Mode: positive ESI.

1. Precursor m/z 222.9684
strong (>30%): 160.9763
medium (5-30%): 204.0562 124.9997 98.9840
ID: Composition C4H10Cl2O4P+; not identified further. May be an in-source fragment. Retention time: 0.0 min.

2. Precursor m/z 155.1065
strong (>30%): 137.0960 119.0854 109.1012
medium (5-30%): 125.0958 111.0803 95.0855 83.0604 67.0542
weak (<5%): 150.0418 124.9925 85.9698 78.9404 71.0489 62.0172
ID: Composition C9H15O2+; not identified further. Retention time: 3.4 min.
Peak assignments: 67.0542 C5H7+ (loss of C4H8O2); 95.0855 C7H11+ (loss of C2H4O2); 109.1012 C8H13+ (loss of CH2O2); 111.0803 C7H11O+ (loss of C2H4O); 119.0854 C9H11+ (loss of 2 H2O); 125.0958 C8H13O+ (loss of CH2O); 137.0960 C9H13O+ (loss of H2O)

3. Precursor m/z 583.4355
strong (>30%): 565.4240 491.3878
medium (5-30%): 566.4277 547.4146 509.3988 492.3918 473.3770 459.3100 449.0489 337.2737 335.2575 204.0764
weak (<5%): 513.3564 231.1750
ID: Formula only (level 4): ion C37H59O5+; adduct uncertain. Retention time: 35.7 min.
Peak assignments: 231.1750 C16H23O+; 335.2575 C21H35O3+; 337.2737 C21H37O3+; 459.3100 C28H43O5+ (loss of C9H16); 473.3770 C34H49O+ (loss of C3H10O4); 491.3878 C34H51O2+ (loss of C3H8O3); 509.3988 C34H53O3+ (loss of C3H6O2); 547.4146 C37H55O3+ (loss of 2 H2O); 565.4240 C37H57O4+ (loss of H2O)

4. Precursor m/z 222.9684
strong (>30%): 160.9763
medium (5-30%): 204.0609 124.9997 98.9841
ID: Composition C4H10Cl2O4P+; not identified further. May be an in-source fragment. Retention time: 5.2 min.

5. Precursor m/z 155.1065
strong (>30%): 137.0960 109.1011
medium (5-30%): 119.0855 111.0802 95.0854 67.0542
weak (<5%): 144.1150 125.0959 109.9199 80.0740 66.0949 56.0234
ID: Composition C9H15O2+; not identified further. Retention time: 0.8 min.
Peak assignments: 67.0542 C5H7+ (loss of C4H8O2); 95.0854 C7H11+ (loss of C2H4O2); 109.1011 C8H13+ (loss of CH2O2); 111.0802 C7H11O+ (loss of C2H4O); 119.0855 C9H11+ (loss of 2 H2O); 125.0959 C8H13O+ (loss of CH2O); 137.0960 C9H13O+ (loss of H2O)

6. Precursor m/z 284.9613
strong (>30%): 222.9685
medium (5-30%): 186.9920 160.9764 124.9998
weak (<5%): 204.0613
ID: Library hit: Tris(2-chloroethyl) phosphate; C6H12Cl3O4P; [M+H]+; O=P(OCCCl)(OCCCl)OCCCl. A positional isomer or stereoisomer could give the same spectrum. Retention time: 0.2 min.

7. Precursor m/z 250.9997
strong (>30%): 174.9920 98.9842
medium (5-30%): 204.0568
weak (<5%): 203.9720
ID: Composition C6H14Cl2O4P+; not identified further. May be an in-source fragment. Retention time: 18.4 min.

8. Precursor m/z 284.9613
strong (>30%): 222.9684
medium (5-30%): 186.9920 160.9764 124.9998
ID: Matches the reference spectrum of Tris(2-chloroethyl) phosphate. Formula C6H12Cl3O4P, ion [M+H]+, structure O=P(OCCCl)(OCCCl)OCCCl. Retention time: 1.7 min.

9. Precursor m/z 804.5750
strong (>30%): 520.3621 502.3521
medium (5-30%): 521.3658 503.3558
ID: Likely formula C50H77NO7 ([M+H]+, ion C50H78NO7+). Retention time: 32.9 min.
Peak assignments: 502.3521 C30H48NO5+; 520.3621 C30H50NO6+

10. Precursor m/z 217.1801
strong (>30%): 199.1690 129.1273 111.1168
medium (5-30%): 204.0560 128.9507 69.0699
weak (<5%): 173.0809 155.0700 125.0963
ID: Likely formula C12H24O3 ([M+H]+, ion C12H25O3+). Retention time: 18.9 min.
Chance of each structure for C12H24O3 [M+H]+: CC(C)C(=O)OCC(C)(C)C(O)C(C)C: 0.10; 3-hydroxy-2,4,4-trimethylpentyl 2-methylpropanoate, CC(C)C(=O)OCC(C)C(O)C(C)(C)C: 0.03; none of these: 0.87
Peak assignments: 69.0699 C5H9+ (loss of C7H16O3); 111.1168 C8H15+ (loss of C4H10O3); 129.1273 C8H17O+ (loss of C4H8O2); 199.1690 C12H23O2+ (loss of H2O)

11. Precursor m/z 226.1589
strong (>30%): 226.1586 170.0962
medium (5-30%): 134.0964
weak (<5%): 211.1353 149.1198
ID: Composition C16H20N+; not identified further. Likely class: Benzene and substituted derivatives. Retention time: 26.2 min.
Peak assignments: 134.0964 C9H12N+ (loss of C7H8); 149.1198 C10H15N+•; 170.0962 C12H12N+ (loss of C4H8); 226.1586 precursor

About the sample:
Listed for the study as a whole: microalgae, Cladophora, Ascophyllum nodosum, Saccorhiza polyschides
MS platform: LTQ Orbitrap
Study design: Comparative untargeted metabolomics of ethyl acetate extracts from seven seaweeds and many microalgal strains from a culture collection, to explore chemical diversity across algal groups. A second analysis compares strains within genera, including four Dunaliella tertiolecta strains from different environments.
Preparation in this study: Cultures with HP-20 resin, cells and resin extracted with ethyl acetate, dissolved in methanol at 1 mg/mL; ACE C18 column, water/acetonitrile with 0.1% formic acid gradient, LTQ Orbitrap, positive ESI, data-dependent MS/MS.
Strain: CCAP 66-22A
Material: microalgal culture extract
Extract: ethyl acetate
Title: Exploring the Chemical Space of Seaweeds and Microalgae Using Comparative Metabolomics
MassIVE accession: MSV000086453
